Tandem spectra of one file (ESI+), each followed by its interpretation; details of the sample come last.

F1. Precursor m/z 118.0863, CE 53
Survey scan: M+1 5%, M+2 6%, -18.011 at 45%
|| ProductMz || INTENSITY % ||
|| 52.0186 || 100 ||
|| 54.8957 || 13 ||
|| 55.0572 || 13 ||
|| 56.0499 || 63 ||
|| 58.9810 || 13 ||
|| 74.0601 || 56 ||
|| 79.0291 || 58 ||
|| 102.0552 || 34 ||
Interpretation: The ion is C5H12NO2+. Observed at 30.9 min.
Peak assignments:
52.0186 = C3H2N+ loss of C2H10O2
56.0499 = C3H6N+ loss of C2H6O2
74.0601 = C3H8NO+ loss of C2H4O
102.0552 = C4H8NO2+ loss of CH4

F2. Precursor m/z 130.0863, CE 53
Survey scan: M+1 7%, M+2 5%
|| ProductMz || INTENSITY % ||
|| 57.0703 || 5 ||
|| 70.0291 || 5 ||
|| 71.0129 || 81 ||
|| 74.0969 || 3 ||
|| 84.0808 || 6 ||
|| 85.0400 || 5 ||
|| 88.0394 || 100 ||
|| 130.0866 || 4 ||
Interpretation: Likely formula C6H11NO2 ([M+H]+, ion C6H12NO2+). Observed at 31.0 min.
Possible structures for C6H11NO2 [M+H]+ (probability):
0.09 CC(C)NC(=O)C=CO (in silico)
0.03 3-propoxyprop-2-enamide, CCCOC=CC(N)=O
0.03 3-hydroxy-N-propylprop-2-enamide, CCCNC(=O)C=CO
0.85 not listed
Peak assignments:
57.0703 = C4H9+ loss of C2H3NO2
70.0291 = C3H4NO+ loss of C3H8O
71.0129 = C3H3O2+ loss of C3H9N
84.0808 = C5H10N+ loss of CH2O2
88.0394 = C3H6NO2+ loss of C3H6
130.0866 = precursor

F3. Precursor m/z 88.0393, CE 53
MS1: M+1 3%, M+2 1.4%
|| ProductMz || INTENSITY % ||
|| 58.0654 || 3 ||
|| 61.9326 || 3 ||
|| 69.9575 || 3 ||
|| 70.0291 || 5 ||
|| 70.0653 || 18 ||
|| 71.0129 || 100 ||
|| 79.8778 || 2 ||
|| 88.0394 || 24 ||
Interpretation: The ion is C3H6NO2+. Observed at 31.0 min.
Peak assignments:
70.0291 = C3H4NO+ loss of H2O
71.0129 = C3H3O2+ loss of NH3
88.0394 = precursor

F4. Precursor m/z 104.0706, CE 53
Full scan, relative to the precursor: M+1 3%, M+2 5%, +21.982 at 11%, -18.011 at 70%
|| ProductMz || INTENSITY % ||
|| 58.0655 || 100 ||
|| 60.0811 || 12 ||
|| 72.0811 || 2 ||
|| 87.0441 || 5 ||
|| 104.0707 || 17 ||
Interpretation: Likely formula C4H9NO2 ([M+H]+, ion C4H10NO2+). Observed at 31.0 min.
Possible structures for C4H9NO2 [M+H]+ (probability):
0.14 2-aminobutyric acid, CCC(N)C(=O)O
0.86 not listed
Peak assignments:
58.0655 = C3H8N+ loss of CH2O2
60.0811 = C3H10N+ loss of CO2
87.0441 = C4H7O2+ loss of NH3
104.0707 = precursor

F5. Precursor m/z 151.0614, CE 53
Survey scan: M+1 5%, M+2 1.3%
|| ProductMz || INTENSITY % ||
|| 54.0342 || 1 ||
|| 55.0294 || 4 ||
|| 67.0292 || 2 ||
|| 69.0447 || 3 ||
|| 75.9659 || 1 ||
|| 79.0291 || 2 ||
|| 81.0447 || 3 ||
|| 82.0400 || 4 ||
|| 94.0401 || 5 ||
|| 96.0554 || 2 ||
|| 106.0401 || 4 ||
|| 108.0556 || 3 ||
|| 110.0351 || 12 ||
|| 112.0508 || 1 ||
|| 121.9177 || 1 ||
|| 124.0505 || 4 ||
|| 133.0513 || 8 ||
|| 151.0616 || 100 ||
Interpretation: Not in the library, but it fragments like Hypoxanthine (O=c1[nH]cnc2[nH]cnc12) offset by +14.0157 = +CH2. Ion C6H7N4O+, neutral C6H6N4O. The scaffold is a hypothesis. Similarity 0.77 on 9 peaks. Observed at 31.0 min.
Peak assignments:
54.0342 = C3H4N+ loss of C3H3N3O
55.0294 = C2H3N2+ loss of C4H4N2O
67.0292 = C3H3N2+ loss of C3H4N2O
69.0447 = C3H5N2+ loss of C3H2N2O
79.0291 = C4H3N2+ loss of C2H4N2O
81.0447 = C4H5N2+ loss of C2H2N2O
82.0400 = C3H4N3+ loss of C3H3NO
94.0401 = C4H4N3+ loss of C2H3NO
96.0554 = C4H6N3+ loss of C2HNO
106.0401 = C5H4N3+ loss of CH3NO
108.0556 = C5H6N3+ loss of HNCO
110.0351 = C4H4N3O+ loss of C2H3N
124.0505 = C5H6N3O+ loss of HCN
133.0513 = C6H5N4+ loss of H2O
151.0616 = precursor

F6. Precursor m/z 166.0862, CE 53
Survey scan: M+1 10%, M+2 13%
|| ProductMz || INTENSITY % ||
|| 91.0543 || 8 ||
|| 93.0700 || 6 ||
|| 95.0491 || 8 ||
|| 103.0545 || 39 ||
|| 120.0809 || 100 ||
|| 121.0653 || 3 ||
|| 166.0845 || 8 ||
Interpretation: Phenylalanine, C9H11NO2, [M+H]+, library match (level 2). SMILES NC(Cc1ccccc1)C(=O)O. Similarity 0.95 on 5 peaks. Observed at 31.1 min.
Peak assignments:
91.0543 = C7H7+ benzyl/tropylium
93.0700 = C7H9+ loss of C2H3NO2
95.0491 = C6H7O+ loss of C3H5NO
103.0545 = C8H7+ loss of CH5NO2
120.0809 = C8H10N+ phenylalanine immonium
166.0845 = precursor

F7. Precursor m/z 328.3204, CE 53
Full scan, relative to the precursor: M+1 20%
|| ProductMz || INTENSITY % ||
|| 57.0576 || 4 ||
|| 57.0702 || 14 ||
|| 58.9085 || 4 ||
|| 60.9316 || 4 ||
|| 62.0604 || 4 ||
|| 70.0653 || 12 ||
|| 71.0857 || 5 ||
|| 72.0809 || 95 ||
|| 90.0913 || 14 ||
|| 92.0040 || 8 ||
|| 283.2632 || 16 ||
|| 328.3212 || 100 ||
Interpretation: Likely formula C20H41NO2 ([M+H]+, ion C20H42NO2+). Observed at 31.1 min.
Possible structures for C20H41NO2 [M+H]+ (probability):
0.16 2-(dimethylamino)ethyl hexadecanoate, CCCCCCCCCCCCCCCC(=O)OCCN(C)C
0.09 1-(dimethylamino)ethyl hexadecanoate, CCCCCCCCCCCCCCCC(=O)OC(C)N(C)C
0.75 not listed
Peak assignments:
57.0702 = C4H9+
62.0604 = C2H8NO+
70.0653 = C4H8N+
71.0857 = C5H11+
72.0809 = C4H10N+
90.0913 = C4H12NO+
283.2632 = C18H35O2+ loss of C2H7N
328.3212 = precursor

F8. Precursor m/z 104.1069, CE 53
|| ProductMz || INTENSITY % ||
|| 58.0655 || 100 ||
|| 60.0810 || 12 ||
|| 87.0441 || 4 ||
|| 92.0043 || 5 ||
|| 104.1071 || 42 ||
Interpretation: The ion is C5H14NO+. Observed at 31.1 min.
Peak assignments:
58.0655 = C3H8N+ loss of C2H6O
60.0810 = C3H10N+ loss of C2H4O
104.1071 = precursor

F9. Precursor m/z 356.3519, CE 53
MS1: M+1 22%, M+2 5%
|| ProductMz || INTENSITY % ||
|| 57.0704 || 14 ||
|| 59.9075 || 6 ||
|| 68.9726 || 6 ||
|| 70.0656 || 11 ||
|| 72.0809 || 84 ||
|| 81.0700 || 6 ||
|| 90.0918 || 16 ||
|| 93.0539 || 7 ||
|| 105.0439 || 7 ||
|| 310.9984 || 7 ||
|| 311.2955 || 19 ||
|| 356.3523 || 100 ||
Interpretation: Likely formula C22H45NO2 ([M+H]+, ion C22H46NO2+). Class: Fatty Acyls. Observed at 31.1 min.
Possible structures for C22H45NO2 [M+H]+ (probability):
0.28 2-(dimethylamino)ethyl octadecanoate, CCCCCCCCCCCCCCCCCC(=O)OCCN(C)C
0.04 1-(dimethylamino)ethyl octadecanoate, CCCCCCCCCCCCCCCCCC(=O)OC(C)N(C)C
0.68 not listed
Peak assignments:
57.0704 = C4H9+
70.0656 = C4H8N+
72.0809 = C4H10N+
81.0700 = C6H9+
90.0918 = C4H12NO+
311.2955 = C20H39O2+ loss of C2H7N
356.3523 = precursor

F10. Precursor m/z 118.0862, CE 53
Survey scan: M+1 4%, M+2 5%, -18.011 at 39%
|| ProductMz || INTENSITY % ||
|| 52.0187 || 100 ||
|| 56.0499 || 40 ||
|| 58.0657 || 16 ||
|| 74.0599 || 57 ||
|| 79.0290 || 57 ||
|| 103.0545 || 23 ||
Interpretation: The ion is C5H12NO2+. Observed at 31.3 min.
Peak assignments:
52.0187 = C3H2N+ loss of C2H10O2
56.0499 = C3H6N+ loss of C2H6O2
58.0657 = C3H8N+ loss of C2H4O2
74.0599 = C3H8NO+ loss of C2H4O

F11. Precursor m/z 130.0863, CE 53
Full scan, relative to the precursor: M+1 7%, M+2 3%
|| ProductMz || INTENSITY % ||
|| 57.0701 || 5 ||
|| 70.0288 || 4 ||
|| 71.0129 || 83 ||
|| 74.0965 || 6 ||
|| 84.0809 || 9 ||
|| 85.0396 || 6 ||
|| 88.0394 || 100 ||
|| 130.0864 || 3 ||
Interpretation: Likely formula C6H11NO2 ([M+H]+, ion C6H12NO2+). Observed at 31.3 min.
Possible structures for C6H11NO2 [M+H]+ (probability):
0.09 CC(C)NC(=O)C=CO (in silico)
0.03 3-propoxyprop-2-enamide, CCCOC=CC(N)=O
0.03 3-hydroxy-N-propylprop-2-enamide, CCCNC(=O)C=CO
0.85 not listed
Peak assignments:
57.0701 = C4H9+ loss of C2H3NO2
71.0129 = C3H3O2+ loss of C3H9N
74.0965 = C4H12N+ loss of C2O2
84.0809 = C5H10N+ loss of CH2O2
88.0394 = C3H6NO2+ loss of C3H6
130.0864 = precursor

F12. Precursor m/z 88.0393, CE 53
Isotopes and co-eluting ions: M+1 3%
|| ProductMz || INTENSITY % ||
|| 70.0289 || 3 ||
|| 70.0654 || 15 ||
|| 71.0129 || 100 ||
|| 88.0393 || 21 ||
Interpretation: The ion is C3H6NO2+. Observed at 31.3 min.
Peak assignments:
71.0129 = C3H3O2+ loss of NH3
88.0393 = precursor

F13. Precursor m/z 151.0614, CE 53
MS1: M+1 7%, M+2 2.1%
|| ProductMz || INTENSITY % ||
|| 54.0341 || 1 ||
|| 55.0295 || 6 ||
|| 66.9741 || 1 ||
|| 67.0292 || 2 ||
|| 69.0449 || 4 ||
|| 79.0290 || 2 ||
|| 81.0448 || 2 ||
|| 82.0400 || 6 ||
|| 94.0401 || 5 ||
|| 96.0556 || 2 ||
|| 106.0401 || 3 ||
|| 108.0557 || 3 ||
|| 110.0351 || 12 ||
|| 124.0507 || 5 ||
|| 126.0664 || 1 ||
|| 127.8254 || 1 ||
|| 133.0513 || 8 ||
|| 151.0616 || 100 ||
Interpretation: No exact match. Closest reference: Hypoxanthine, O=c1[nH]cnc2[nH]cnc12 ([M+H]+ 137.0458), shifted by +14.0157 (+CH2). Formula C6H6N4O, [M+H]+. Treat the relationship as a lead only. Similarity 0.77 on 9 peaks. Observed at 31.4 min.
Peak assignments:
54.0341 = C3H4N+ loss of C3H3N3O
55.0295 = C2H3N2+ loss of C4H4N2O
67.0292 = C3H3N2+ loss of C3H4N2O
69.0449 = C3H5N2+ loss of C3H2N2O
79.0290 = C4H3N2+ loss of C2H4N2O
81.0448 = C4H5N2+ loss of C2H2N2O
82.0400 = C3H4N3+ loss of C3H3NO
94.0401 = C4H4N3+ loss of C2H3NO
96.0556 = C4H6N3+ loss of C2HNO
106.0401 = C5H4N3+ loss of CH3NO
108.0557 = C5H6N3+ loss of HNCO
110.0351 = C4H4N3O+ loss of C2H3N
124.0507 = C5H6N3O+ loss of HCN
133.0513 = C6H5N4+ loss of H2O
151.0616 = precursor

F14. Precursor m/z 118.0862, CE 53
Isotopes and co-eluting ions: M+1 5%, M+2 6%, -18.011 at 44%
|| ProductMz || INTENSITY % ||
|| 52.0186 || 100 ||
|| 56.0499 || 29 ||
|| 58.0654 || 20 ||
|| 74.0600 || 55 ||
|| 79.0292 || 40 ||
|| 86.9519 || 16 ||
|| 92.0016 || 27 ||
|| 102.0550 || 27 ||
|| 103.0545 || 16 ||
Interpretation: The ion is C5H12NO2+. Observed at 31.4 min.
Peak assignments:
52.0186 = C3H2N+ loss of C2H10O2
56.0499 = C3H6N+ loss of C2H6O2
58.0654 = C3H8N+ loss of C2H4O2
74.0600 = C3H8NO+ loss of C2H4O
102.0550 = C4H8NO2+ loss of CH4

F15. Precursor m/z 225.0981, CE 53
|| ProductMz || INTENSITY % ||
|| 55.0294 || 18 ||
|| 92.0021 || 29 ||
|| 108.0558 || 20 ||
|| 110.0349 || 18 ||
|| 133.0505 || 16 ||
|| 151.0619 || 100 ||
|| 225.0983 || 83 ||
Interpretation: Likely formula C9H12N4O3 ([M+H]+, ion C9H13N4O3+). Observed at 31.4 min.
Peak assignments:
55.0294 = C2H3N2+ loss of C7H10N2O3
108.0558 = C5H6N3+ loss of C4H7NO3
110.0349 = C4H4N3O+ loss of C5H9NO2
133.0505 = C6H5N4+ loss of C3H8O3
151.0619 = C6H7N4O+ loss of C3H6O2
225.0983 = precursor

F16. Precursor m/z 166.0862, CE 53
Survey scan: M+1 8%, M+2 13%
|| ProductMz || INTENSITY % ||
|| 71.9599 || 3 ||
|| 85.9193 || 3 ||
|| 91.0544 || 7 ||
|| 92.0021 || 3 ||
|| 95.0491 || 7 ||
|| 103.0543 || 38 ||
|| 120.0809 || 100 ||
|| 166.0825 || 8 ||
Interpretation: Best structure, with high confidence: Phenylalanine, NC(Cc1ccccc1)C(=O)O (C9H11NO2, [M+H]+). Observed at 31.5 min.
Possible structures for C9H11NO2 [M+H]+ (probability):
0.95 Phenylalanine, NC(Cc1ccccc1)C(=O)O
0.05 not listed
Peak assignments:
91.0544 = C7H7+ benzyl/tropylium
95.0491 = C6H7O+ loss of C3H5NO
103.0543 = C8H7+ loss of CH5NO2
120.0809 = C8H10N+ phenylalanine immonium

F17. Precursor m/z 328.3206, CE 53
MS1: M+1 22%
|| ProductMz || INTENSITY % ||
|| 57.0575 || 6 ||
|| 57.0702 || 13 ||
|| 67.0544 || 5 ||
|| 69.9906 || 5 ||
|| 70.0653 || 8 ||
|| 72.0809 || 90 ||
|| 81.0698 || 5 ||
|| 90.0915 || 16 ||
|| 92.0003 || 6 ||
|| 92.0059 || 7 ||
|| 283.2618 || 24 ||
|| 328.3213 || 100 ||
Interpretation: Likely formula C20H41NO2 ([M+H]+, ion C20H42NO2+). Observed at 31.5 min.
Possible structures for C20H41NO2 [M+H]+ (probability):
0.16 2-(dimethylamino)ethyl hexadecanoate, CCCCCCCCCCCCCCCC(=O)OCCN(C)C
0.09 1-(dimethylamino)ethyl hexadecanoate, CCCCCCCCCCCCCCCC(=O)OC(C)N(C)C
0.75 not listed
Peak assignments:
57.0702 = C4H9+
67.0544 = C5H7+
70.0653 = C4H8N+
72.0809 = C4H10N+
81.0698 = C6H9+
90.0915 = C4H12NO+
328.3213 = precursor

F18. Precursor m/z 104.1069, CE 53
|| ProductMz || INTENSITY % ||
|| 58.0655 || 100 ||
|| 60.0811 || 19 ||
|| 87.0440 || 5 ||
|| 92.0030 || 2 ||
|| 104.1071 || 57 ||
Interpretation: The ion is C5H14NO+. Observed at 31.5 min.
Peak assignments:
58.0655 = C3H8N+ loss of C2H6O
60.0811 = C3H10N+ loss of C2H4O
104.1071 = precursor

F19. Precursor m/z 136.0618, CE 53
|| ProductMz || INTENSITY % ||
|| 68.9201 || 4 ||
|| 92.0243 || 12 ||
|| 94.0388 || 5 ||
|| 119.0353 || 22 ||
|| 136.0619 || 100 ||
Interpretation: The ion is C5H6N5+. Observed at 31.5 min.
Peak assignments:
92.0243 = C4H2N3+ loss of CH4N2
119.0353 = C5H3N4+ loss of NH3
136.0619 = precursor

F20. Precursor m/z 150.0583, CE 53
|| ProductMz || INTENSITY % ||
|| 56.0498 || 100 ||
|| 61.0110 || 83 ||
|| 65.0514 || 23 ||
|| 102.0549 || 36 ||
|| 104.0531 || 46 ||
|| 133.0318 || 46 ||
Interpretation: Level 2: Methionine | C5H11NO2S | [M+H]+ | CSCCC(N)C(=O)O. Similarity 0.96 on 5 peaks. Observed at 31.5 min.
Peak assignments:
56.0498 = C3H6N+ loss of C2H6O2S
61.0110 = C2H5S+ loss of C3H7NO2
102.0549 = C4H8NO2+ loss of CH4S
104.0531 = C4H10NS+ loss of CH2O2
133.0318 = C5H9O2S+ loss of NH3

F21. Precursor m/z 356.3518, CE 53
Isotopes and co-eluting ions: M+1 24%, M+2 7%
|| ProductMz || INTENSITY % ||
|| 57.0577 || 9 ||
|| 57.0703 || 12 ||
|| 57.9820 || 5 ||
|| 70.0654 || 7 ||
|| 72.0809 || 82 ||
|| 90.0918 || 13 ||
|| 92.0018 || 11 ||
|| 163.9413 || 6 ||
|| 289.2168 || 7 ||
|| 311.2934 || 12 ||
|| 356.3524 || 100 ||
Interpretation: Likely formula C22H45NO2 ([M+H]+, ion C22H46NO2+). Class: Fatty Acyls. Observed at 31.5 min.
Possible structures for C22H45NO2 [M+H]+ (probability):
0.28 2-(dimethylamino)ethyl octadecanoate, CCCCCCCCCCCCCCCCCC(=O)OCCN(C)C
0.04 1-(dimethylamino)ethyl octadecanoate, CCCCCCCCCCCCCCCCCC(=O)OC(C)N(C)C
0.68 not listed
Peak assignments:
57.0703 = C4H9+
70.0654 = C4H8N+
72.0809 = C4H10N+
90.0918 = C4H12NO+
356.3524 = precursor

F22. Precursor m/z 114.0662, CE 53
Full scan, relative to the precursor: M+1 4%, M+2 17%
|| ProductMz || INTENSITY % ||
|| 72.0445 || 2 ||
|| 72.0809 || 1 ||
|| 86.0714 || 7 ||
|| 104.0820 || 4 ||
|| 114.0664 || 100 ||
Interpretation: The ion is C4H8N3O+. Observed at 31.6 min.
Possible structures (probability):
0.14 Creatinine, Cn1cc(O)nc1N as [M+H]+
0.12 Creatine, CN(CC(=O)O)C(=N)N as [M+H-H2O]+
0.74 not listed
Peak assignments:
72.0445 = C3H6NO+ loss of CH2N2
86.0714 = C3H8N3+ loss of CO
114.0664 = precursor

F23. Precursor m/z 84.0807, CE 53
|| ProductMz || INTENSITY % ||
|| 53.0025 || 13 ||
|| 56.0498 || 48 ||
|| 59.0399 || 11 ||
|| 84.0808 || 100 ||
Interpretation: The ion is C5H10N+. Observed at 31.7 min.
Peak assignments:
56.0498 = C3H6N+ loss of C2H4
84.0808 = precursor

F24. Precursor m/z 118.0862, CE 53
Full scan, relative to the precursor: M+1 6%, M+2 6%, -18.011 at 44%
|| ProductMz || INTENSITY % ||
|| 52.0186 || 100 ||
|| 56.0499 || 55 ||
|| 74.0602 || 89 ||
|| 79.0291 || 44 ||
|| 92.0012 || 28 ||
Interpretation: The ion is C5H12NO2+. Observed at 31.7 min.
Peak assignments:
52.0186 = C3H2N+ loss of C2H10O2
56.0499 = C3H6N+ loss of C2H6O2
74.0602 = C3H8NO+ loss of C2H4O

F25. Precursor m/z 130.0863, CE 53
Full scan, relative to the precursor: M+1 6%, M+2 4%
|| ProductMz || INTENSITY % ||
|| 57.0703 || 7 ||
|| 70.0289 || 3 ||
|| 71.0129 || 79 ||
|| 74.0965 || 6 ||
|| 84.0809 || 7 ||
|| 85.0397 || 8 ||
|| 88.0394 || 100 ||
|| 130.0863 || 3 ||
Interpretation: The ion is C6H12NO2+. Observed at 31.7 min.
Peak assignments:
57.0703 = C4H9+ loss of C2H3NO2
71.0129 = C3H3O2+ loss of C3H9N
74.0965 = C4H12N+ loss of C2O2
84.0809 = C5H10N+ loss of CH2O2
88.0394 = C3H6NO2+ loss of C3H6
130.0863 = precursor

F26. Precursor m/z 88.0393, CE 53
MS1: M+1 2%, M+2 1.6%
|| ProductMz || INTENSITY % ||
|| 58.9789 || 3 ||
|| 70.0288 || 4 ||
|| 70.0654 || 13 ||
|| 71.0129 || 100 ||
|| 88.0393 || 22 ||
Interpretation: The ion is C3H6NO2+. Observed at 31.7 min.
Peak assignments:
71.0129 = C3H3O2+ loss of NH3
88.0393 = precursor

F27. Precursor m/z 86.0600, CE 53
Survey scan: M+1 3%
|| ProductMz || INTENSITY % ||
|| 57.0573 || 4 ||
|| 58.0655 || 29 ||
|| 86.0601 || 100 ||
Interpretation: The ion is C4H8NO+. Observed at 31.7 min.
Peak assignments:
58.0655 = C3H8N+ loss of CO
86.0601 = precursor

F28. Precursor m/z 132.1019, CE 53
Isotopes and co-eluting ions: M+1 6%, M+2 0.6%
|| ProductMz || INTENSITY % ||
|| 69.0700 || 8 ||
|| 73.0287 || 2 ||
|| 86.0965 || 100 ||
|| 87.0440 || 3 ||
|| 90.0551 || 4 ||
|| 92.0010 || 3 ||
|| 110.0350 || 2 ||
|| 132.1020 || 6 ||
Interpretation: Likely formula C6H13NO2 ([M+H]+, ion C6H14NO2+). Observed at 31.8 min.
Possible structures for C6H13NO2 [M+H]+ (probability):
0.10 2-(propylamino)propanoic acid, CCCNC(C)C(=O)O
0.09 Leucine, CC(C)CC(N)C(=O)O
0.81 not listed
Peak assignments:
69.0700 = C5H9+ loss of CH5NO2
86.0965 = C5H12N+ loss of CH2O2
132.1020 = precursor

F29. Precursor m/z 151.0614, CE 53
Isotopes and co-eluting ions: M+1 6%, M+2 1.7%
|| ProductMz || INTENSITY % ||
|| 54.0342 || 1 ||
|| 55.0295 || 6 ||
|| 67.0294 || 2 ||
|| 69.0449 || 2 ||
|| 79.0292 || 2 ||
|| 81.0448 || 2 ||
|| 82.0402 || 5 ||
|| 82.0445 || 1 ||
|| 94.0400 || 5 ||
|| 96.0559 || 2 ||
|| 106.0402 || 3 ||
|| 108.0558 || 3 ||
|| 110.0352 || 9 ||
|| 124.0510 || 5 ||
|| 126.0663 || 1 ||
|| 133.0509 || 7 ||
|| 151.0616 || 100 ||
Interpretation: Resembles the [M+H]+ spectrum of Hypoxanthine (O=c1[nH]cnc2[nH]cnc12, m/z 137.0458); the precursor differs by +CH2. Formula C6H6N4O, [M+H]+. The formula is firmer than the structure. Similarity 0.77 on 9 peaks. Observed at 31.8 min.
Peak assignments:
54.0342 = C3H4N+ loss of C3H3N3O
55.0295 = C2H3N2+ loss of C4H4N2O
67.0294 = C3H3N2+ loss of C3H4N2O
69.0449 = C3H5N2+ loss of C3H2N2O
79.0292 = C4H3N2+ loss of C2H4N2O
81.0448 = C4H5N2+ loss of C2H2N2O
82.0402 = C3H4N3+ loss of C3H3NO
94.0400 = C4H4N3+ loss of C2H3NO
96.0559 = C4H6N3+ loss of C2HNO
106.0402 = C5H4N3+ loss of CH3NO
108.0558 = C5H6N3+ loss of HNCO
110.0352 = C4H4N3O+ loss of C2H3N
124.0510 = C5H6N3O+ loss of HCN
133.0509 = C6H5N4+ loss of H2O
151.0616 = precursor

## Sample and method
Mass spectrometer: Thermo Q Exactive Orbitrap
Study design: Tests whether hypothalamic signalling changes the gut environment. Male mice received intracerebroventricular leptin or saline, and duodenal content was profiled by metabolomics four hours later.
Sample: run type: pooled QC; sample source: Quality Control; chromatography: HILIC; Merck SeQuant ZIC-HILIC (150 x 2.1 mm, 5 µm); material: Duodenum; treatment group: Quality Control
Project: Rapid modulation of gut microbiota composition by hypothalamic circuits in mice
